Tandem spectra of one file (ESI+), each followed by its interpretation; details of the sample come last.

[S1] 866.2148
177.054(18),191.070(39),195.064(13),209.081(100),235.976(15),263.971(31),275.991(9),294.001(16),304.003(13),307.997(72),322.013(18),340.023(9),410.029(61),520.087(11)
No annotation. Eluted at 172 s.

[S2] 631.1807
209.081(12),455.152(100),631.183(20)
No annotation. Eluted at 174 s.

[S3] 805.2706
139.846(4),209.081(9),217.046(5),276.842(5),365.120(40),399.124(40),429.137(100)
No annotation. Eluted at 175 s.

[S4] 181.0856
79.055(6) C6H7+,91.055(15) C7H7+ (C3H6O3 lost),105.070(8) C8H9+ (C2H4O3 lost),107.086(10) C8H11+ (C2H2O3 lost),117.070(7) C9H9+ (CH2O2 + H2O lost),119.086(21) C9H11+ (CH2O3 lost),135.080(15) C9H11O+ (CH2O2 lost),163.075(100) C10H11O2+ (H2O lost)
Ion formula C10H13O3+; adduct and structure open. Confidence 1.00. Eluted at 176 s.

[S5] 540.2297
85.029(9) C4H5O2+,107.086(13) C8H11+,127.039(7) C6H7O3+,135.080(13) C9H11O+,145.049(5) C6H9O4+,153.091(5) C9H13O2+,163.075(100) C10H11O2+,167.106(7) C10H15O2+,181.086(44) C10H13O3+,185.117(11) C10H17O3+,199.096(13) C10H15O4+,209.081(12) C11H13O4+,307.117(5),325.128(12)
Ion C22H38NO14+, likely [M+NH4]+ of C22H34O14; structure open. Confidence 0.93. Eluted at 178 s.

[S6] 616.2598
107.049(9) C7H7O+,167.070(100) C9H11O3+,173.060(30) C11H9O2+,187.075(9) C12H11O2+,205.086(48) C12H13O3+,217.086(46) C13H13O3+,231.101(31) C14H15O3+,235.096(9) C13H15O4+,247.097(9) C14H15O4+,265.106(8),330.110(16) C18H18O6+•,351.123(9),383.148(34),385.164(16)
Ion C28H42NO14+, likely [M+NH4]+ of C28H38O14; structure open. Class: Lignan glycosides. Confidence 0.99. Eluted at 180 s.

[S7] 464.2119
85.029(100) C4H5O2+,91.039(6) C3H7O3+,97.029(26) C5H5O2+,99.044(5) C5H7O2+,109.029(11) C6H5O2+,127.039(40) C6H7O3+,145.049(58) C6H9O4+,163.060(13) C6H11O5+
Ion C20H34NO11+, likely [M+NH4]+ of C20H30O11; structure open. Confidence 1.00. Eluted at 181 s.
Candidates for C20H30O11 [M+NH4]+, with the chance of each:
  13% OCC1OC(OCC2OC(OCCc3ccccc3)C(O)C(O)C2O)C(O)C(O)C1O
  7% Phenethyl sophoroside, OCC1OC(OC2C(OCCc3ccccc3)OC(CO)C(O)C2O)C(O)C(O)C1O
  80% something else

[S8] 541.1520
293.099(5) C13H18NaO6+,365.120(100) C16H22NaO8+,455.152(11) C19H28NaO11+ (C3H2O3 lost),497.162(37) C21H30NaO12+ (CO2 lost),541.152(58) C22H30NaO14+ precursor
Ion C22H30NaO14+, likely [M+Na]+ of C22H30O14; structure open. Confidence 0.97. Eluted at 182 s.

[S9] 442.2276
85.029(100) C4H5O2+,91.039(6) C3H7O3+,97.029(25) C5H5O2+,99.044(5) C5H7O2+,109.029(11) C6H5O2+,127.039(39) C6H7O3+,145.049(58) C6H9O4+,163.060(10) C6H11O5+
Ion C18H36NO11+, likely [M+NH4]+ of C18H32O11; structure open. Class: Fatty Acyls. Confidence 0.99. Eluted at 183 s.

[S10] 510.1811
149.060(7) C9H9O2+,177.054(25) C10H9O3+,195.065(20) C10H11O4+,209.081(100) C11H13O4+
Ion formula C20H32NO14+; adduct and structure open. Confidence 1.00. Eluted at 183 s.

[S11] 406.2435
85.029(5) C4H5O2+,97.065(4) C6H9O+,105.070(6) C8H9+,107.086(38) C8H11+,109.065(8) C7H9O+,121.101(10) C9H13+,131.086(10) C10H11+,133.101(100) C10H13+,137.096(17) C9H13O+,147.117(7) C11H15+,149.132(10) C11H17+,173.132(37) C13H17+,191.143(41) C13H19O+,209.153(5) C13H21O2+
Ion C19H36NO8+, likely [M+NH4]+ of C19H32O8; structure open. Confidence 0.98. Eluted at 184 s.

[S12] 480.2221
93.034(14) C6H5O+,106.042(10) C7H6O+•,121.065(17) C8H9O+,125.060(7) C7H9O2+,149.060(46) C9H9O2+,153.091(16) C9H13O2+,177.054(39) C10H9O3+,181.086(35) C10H13O3+,209.081(100) C11H13O4+
Ion C24H34NO9+, likely [M+NH4]+ of C24H30O9; structure open. Confidence 0.97. Eluted at 184 s.

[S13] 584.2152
85.029(19) C4H5O2+,133.101(34) C10H13+,135.080(27) C9H11O+,141.018(23) C6H5O4+,151.075(16) C9H11O2+,161.060(16) C10H9O2+,165.091(28) C10H13O2+,173.132(16) C13H17+,179.070(75) C10H11O3+,191.143(21) C13H19O+,193.086(35) C11H13O3+,197.081(23) C10H13O4+,211.096(100) C11H15O4+,229.107(30) C11H17O5+
Ion C23H38NO16+, likely [M+NH4]+ of C23H34O16; structure open. Confidence 0.99. Eluted at 186 s.

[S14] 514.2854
81.070(100) C6H9+,85.029(20) C4H5O2+,95.086(39) C7H11+,97.029(5) C5H5O2+,99.081(4) C6H11O+,111.117(7) C8H15+,127.039(8) C6H7O3+,137.132(63) C10H17+,145.049(12) C6H9O4+,155.143(22) C10H19O+,358.153(5)
Ion C22H44NO12+, likely [M+NH4]+ of C22H40O12; structure open. Confidence 0.98. Eluted at 189 s.

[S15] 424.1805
149.060(8) C9H9O2+,177.054(26) C10H9O3+,195.065(19) C10H11O4+,209.081(100) C11H13O4+
Ion C17H30NO11+, likely [M+NH4]+ of C17H26O11; structure open. Confidence 0.99. Eluted at 190 s.
Candidates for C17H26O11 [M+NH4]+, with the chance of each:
  29% Ipolamiide, COC(=O)C1=COC(OC2OC(CO)C(O)C(O)C2O)C2C(C)(O)CCC12O
  6% 5,9-epi-penstemoside, COC(=O)C1=COC(OC2OC(CO)C(O)C(O)C2O)C2C(C)CC(O)C12O
  6% Shanzhiside methyl ester, COC(=O)C1=COC(OC2OC(CO)C(O)C(O)C2O)C2C1C(O)CC2(C)O
  59% something else

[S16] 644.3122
81.034(11) C5H5O+,83.086(9) C6H11+,85.029(5) C4H5O2+,95.050(6) C6H7O+,147.117(6) C11H15+,157.101(6) C12H13+,175.112(9) C12H15O+,193.122(30) C12H17O2+,211.133(23) C12H19O3+,267.159(11) C15H23O4+,285.169(100) C15H25O5+
Ion C27H50NO16+, likely [M+NH4]+ of C27H46O16; structure open. Confidence 0.99. Eluted at 190 s.

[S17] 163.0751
79.055(41) C6H7+ (C4H4O2 lost),91.055(100) C7H7+ (C3H4O2 lost),93.034(11) C6H5O+ (C4H6O lost),93.070(19) C7H9+ (C3H2O2 lost),103.055(7) C8H7+ (C2H4O2 lost),105.070(49) C8H9+ (C2H2O2 lost),107.049(6) C7H7O+ (C3H4O lost),107.086(51) C8H11+ (C2O2 lost),109.065(7) C7H9O+ (C3H2O lost),115.054(7) C9H7+ (CH4O2 lost),117.070(44) C9H9+ (CH2O2 lost),119.086(75) C9H11+ (CO2 lost),135.080(40) C9H11O+ (CO lost),163.075(89) C10H11O2+ precursor
Ion formula C10H11O2+; adduct and structure open. Confidence 1.00. Eluted at 191 s.

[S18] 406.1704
121.065(20) C8H9O+,133.101(7),147.117(4),149.060(100) C9H9O2+,167.070(12) C9H11O3+,173.132(10),177.054(19) C10H9O3+,181.086(22) C10H13O3+,191.070(28) C11H11O3+,191.143(19),195.065(4) C10H11O4+,209.081(16) C11H13O4+,209.153(8)
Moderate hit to Geniposide, COC(=O)C1=COC(OC2OC(CO)C(O)C(O)C2O)C2C(CO)=CCC12; C17H24O10 as [M+NH4]+. The formula is firmer than the structure. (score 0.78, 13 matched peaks). Eluted at 191 s.

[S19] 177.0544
91.055(16) C7H7+ (C3H2O3 lost),93.070(39) C7H9+ (C3O3 lost),95.050(6) C6H7O+ (C4H2O2 lost),103.055(4) C8H7+ (C2H2O3 lost),105.070(6) C8H9+ (C2O3 lost),121.065(35) C8H9O+ (C2O2 lost),128.951(5),131.049(9) C9H7O+ (CH2O2 lost),149.060(100) C9H9O2+ (CO lost),177.054(39) C10H9O3+ precursor
Ion formula C10H9O3+; adduct and structure open. Confidence 1.00. Eluted at 192 s.

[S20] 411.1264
163.075(1) C10H11O2+,175.037(1) C8H8NaO3+,185.042(3) C6H10NaO5+,189.127(1) C13H17O+,199.036(3) C10H8NaO3+,203.052(4) C6H12NaO6+,203.068(1) C10H12NaO3+,213.052(1) C11H10NaO3+,217.047(10) C10H10NaO4+,231.063(8) C11H12NaO4+,231.137(1) C13H20NaO2+,249.073(3) C11H14NaO5+,393.188(1),411.126(100) C17H24NaO10+ precursor
Ion C17H24NaO10+, likely [M+Na]+ of C17H24O10; structure open. Confidence 0.99. Eluted at 192 s.
Candidates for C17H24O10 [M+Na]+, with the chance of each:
  31% Geniposide, COC(=O)C1=COC(OC2OC(CO)C(O)C(O)C2O)C2C(CO)=CCC12
  5% 7,8-Dehydropenstemonoside, COC(=O)C1=COC(OC2OC(CO)C(O)C(O)C2O)C2C(C)=CC(O)C12
  64% something else

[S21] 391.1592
105.070(39) C8H9+,125.060(10) C7H9O2+,133.065(20) C9H9O+,149.023(100) C8H5O3+,151.075(32) C9H11O2+,165.091(66) C10H13O2+,167.033(7) C8H7O4+,179.070(12) C10H11O3+,193.086(23) C11H13O3+,211.096(95) C11H15O4+,213.086(4)
Ion C17H27O10+, likely [M+H]+ of C17H26O10; structure open. Confidence 0.96. Eluted at 193 s.
Candidates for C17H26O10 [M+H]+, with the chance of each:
  17% Mussaenoside, COC(=O)C1=COC(OC2OC(CO)C(O)C(O)C2O)C2C1CCC2(C)O
  8% COC(=O)C1COC(OC2OC(CO)C(O)C(O)C2O)C2C(CO)=CCC12
  5% COC(=O)C1COC(=O)C2C(C)CC(OC3OC(CO)C(O)C(O)C3O)C12
  5% COC(=O)C1=COC(OCC2OC(O)C(O)C(O)C2O)C2C1CCC2(C)O
  65% something else

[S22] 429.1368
85.029(2) C4H5O2+,127.039(1) C6H7O3+,163.075(5) C10H11O2+,163.112(4) C11H15O+,185.042(1) C6H10NaO5+,195.065(1) C10H11O4+,203.052(2) C6H12NaO6+,217.047(14) C10H10NaO4+,231.064(1),249.073(5) C11H14NaO5+,267.083(2) C11H16NaO6+,267.156(1),411.201(3),429.138(100) C17H26NaO11+ precursor
Ion C17H26NaO11+, likely [M+Na]+ of C17H26O11; structure open. Confidence 0.98. Eluted at 193 s.

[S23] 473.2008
85.065(16) C5H9O+,95.086(92) C7H11+,105.018(13) C3H5O4+,113.060(17) C6H9O2+,119.086(25) C9H11+,123.081(38) C8H11O+,135.117(33) C10H15+,147.117(15) C11H15+,149.096(85) C10H13O+,161.132(31) C12H17+,163.112(12) C11H15O+,165.127(17) C11H17O+,189.127(46) C13H17O+,207.138(100) C13H19O2+
Ion C22H33O11+, likely [M+H]+ of C22H32O11; structure open. Confidence 0.91. Eluted at 194 s.

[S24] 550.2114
81.034(12) C5H5O+,85.029(73) C4H5O2+,87.008(28) C3H3O3+,97.029(51) C5H5O2+,99.044(14) C5H7O2+,105.019(86) C3H5O4+,109.029(42) C6H5O2+,127.039(100) C6H7O3+,145.049(33) C6H9O4+,159.029(13) C6H7O5+,161.060(11) C10H9O2+,195.065(58) C10H11O4+,196.069(32),231.050(31) C9H11O7+
Ion C23H36NO14+, likely [M+NH4]+ of C23H32O14; structure open. Confidence 0.97. Eluted at 195 s.

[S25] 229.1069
79.055(11) C6H7+,81.070(6) C6H9+,105.070(100) C8H9+,107.049(16) C7H7O+,125.060(24) C7H9O2+,133.065(39) C9H9O+ (C2H8O4 lost),151.075(24) C9H11O2+ (C2H6O3 lost),165.091(86) C10H13O2+ (CH2O2 + H2O lost),179.070(5) C10H11O3+ (CH6O2 lost),193.086(16) C11H13O3+ (2 H2O lost),197.081(5) C10H13O4+ (CH4O lost),211.096(20) C11H15O4+ (H2O lost)
Ion C11H17O5+, likely [M+H]+ of C11H16O5; structure open. Confidence 0.98. Eluted at 195 s.
Candidates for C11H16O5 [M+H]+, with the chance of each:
  8% COC(=O)C1C(O)CCC2C(C)OC(=O)C21
  4% COC(=O)C1COC(=O)C2C(C)C(O)CC12
  88% something else

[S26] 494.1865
127.039(9) C6H7O3+,133.065(8) C9H9O+,135.080(36) C9H11O+,151.075(6) C9H11O2+,161.060(15) C10H9O2+,179.070(100) C10H11O3+,193.086(25) C11H13O3+,197.081(28) C10H13O4+,211.096(29) C11H15O4+,229.107(10) C11H17O5+
Ion C20H32NO13+, likely [M+NH4]+ of C20H28O13; structure open. Confidence 0.99. Eluted at 195 s.

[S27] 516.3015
81.070(11) C6H9+,83.086(100) C6H11+,85.029(18) C4H5O2+,97.029(5) C5H5O2+,97.102(19) C7H13+,127.039(7) C6H7O3+,145.049(9) C6H9O4+,157.159(70) C10H21O+,175.169(40) C10H23O2+,191.070(13) C11H11O3+,195.065(4) C10H11O4+,263.971(6),307.998(4)
Ion C22H46NO12+, likely [M+NH4]+ of C22H42O12; structure open. Confidence 0.97. Eluted at 197 s.

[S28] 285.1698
81.034(84) C5H5O+,81.070(30) C6H9+,83.086(55) C6H11+,85.029(32) C4H5O2+,91.055(30) C7H7+,95.050(42) C6H7O+,105.070(26) C8H9+,119.086(30) C9H11+,147.117(36) C11H15+,157.101(34) C12H13+,175.112(42) C12H15O+,193.122(100) C12H17O2+ (C3H8O3 lost),211.133(51) C12H19O3+ (C3H6O2 lost),285.169(76) C15H25O5+ precursor
Ion C15H25O5+, likely [M+H]+ of C15H24O5; structure open. Confidence 0.72. Eluted at 199 s.
Candidates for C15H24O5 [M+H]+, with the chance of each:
  11% O=C(CCCCCCCc1ccco1)OCC(O)CO (in silico)
  10% CCC=CCC1C(=O)CCC1CC(=O)OCC(O)CO
  79% something else

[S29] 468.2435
95.086(17) C7H11+,109.065(12) C7H9O+,121.065(40) C8H9O+,147.117(17) C11H15+,175.112(14) C12H15O+,189.127(16) C13H17O+,193.122(19) C12H17O2+,199.112(21) C14H15O+,207.138(12) C13H19O2+,211.133(19) C12H19O3+,217.122(88) C14H17O2+,235.133(100) C14H19O3+,253.143(90) C14H21O4+,271.154(13) C14H23O5+
Ion C20H38NO11+, likely [M+NH4]+ of C20H34O11; structure open. Confidence 0.99. Eluted at 200 s.

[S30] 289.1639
93.070(21) C7H9+,95.086(23) C7H11+,109.065(21) C7H9O+,121.065(68) C8H9O+,139.075(18) C8H11O2+,147.117(37) C11H15+,175.112(29) C12H15O+,189.127(29) C13H17O+,193.122(30) C12H17O2+ (C2H8O4 lost),199.112(34) C14H15O+ (H10O5 lost),211.133(23) C12H19O3+ (C2H6O3 lost),217.122(100) C14H17O2+ (H8O4 lost),235.133(68) C14H19O3+ (3 H2O lost),253.143(30) C14H21O4+ (2 H2O lost)
Ion C14H25O6+, likely [M+H]+ of C14H24O6; structure open. Confidence 0.99. Eluted at 200 s.
Candidates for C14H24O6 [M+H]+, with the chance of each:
  30% 3,10-dihydroxy-4,9-dimethyldodec-6-enedioic acid, CC(CC=CCC(C)C(O)CC(=O)O)C(O)CC(=O)O
  70% something else

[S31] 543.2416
163.075(6) C10H11O2+,245.063(9) C8H14NaO7+,277.177(38) C15H26NaO3+,289.053(100) C9H14NaO9+,499.251(12) C23H40NaO10+ (CO2 lost),543.241(59) C24H40NaO12+ precursor
Ion C24H40NaO12+, likely [M+Na]+ of C24H40O12; structure open. Confidence 0.93. Eluted at 203 s.

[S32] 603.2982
203.053(9) C6H12NaO6+,423.235(13) C21H36NaO7+,425.250(41) C21H38NaO7+,603.298(100) C27H48NaO13+ precursor
Ion C27H48NaO13+, likely [M+Na]+ of C27H48O13; structure open. Confidence 0.98. Eluted at 204 s.
Candidates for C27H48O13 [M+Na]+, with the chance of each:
  13% C=CC(C)(CCC=C(C)CCC(OC1OC(CO)C(O)C(O)C1O)C(C)(C)O)OC1OC(CO)C(O)C(O)C1O (in silico)
  5% C=CC(C)(CCC=C(C)CCC(O)C(C)(C)OC1OC(CO)C(O)C(O)C1O)OC1OC(CO)C(O)C(O)C1O (in silico)
  82% something else

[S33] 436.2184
81.034(11) C5H5O+,81.070(13) C6H9+,85.029(59) C4H5O2+,87.008(22) C3H3O3+,93.070(76) C7H9+,95.086(15) C7H11+,97.029(33) C5H5O2+,105.019(49) C3H5O4+,107.086(100) C8H11+,109.029(18) C6H5O2+,127.039(54) C6H7O3+,135.117(79) C10H15+,145.049(21) C6H9O4+,231.050(23) C9H11O7+
Ion C19H34NO10+, likely [M+NH4]+ of C19H30O10; structure open. Confidence 0.99. Eluted at 204 s.
Candidates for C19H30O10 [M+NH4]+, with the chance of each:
  11% CC(C)C1=CC(OC2OC(COC(=O)CC(=O)O)C(O)C(O)C2O)C(C)(O)CC1
  4% CC(C)C1=C(OC2OC(COC(=O)CC(=O)O)C(O)C(O)C2O)CC(C)(O)CC1
  85% something else

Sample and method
Organism: Stachytarpheta cayennensis
Acquired on: Q Exactive
Sample metadata: method: C18 reverse phase, positive mode, Q Exactive; material: plant; latitude and longitude as deposited: 21.64 N, 158.06 W; extract: methanol-water (4:1)
Study: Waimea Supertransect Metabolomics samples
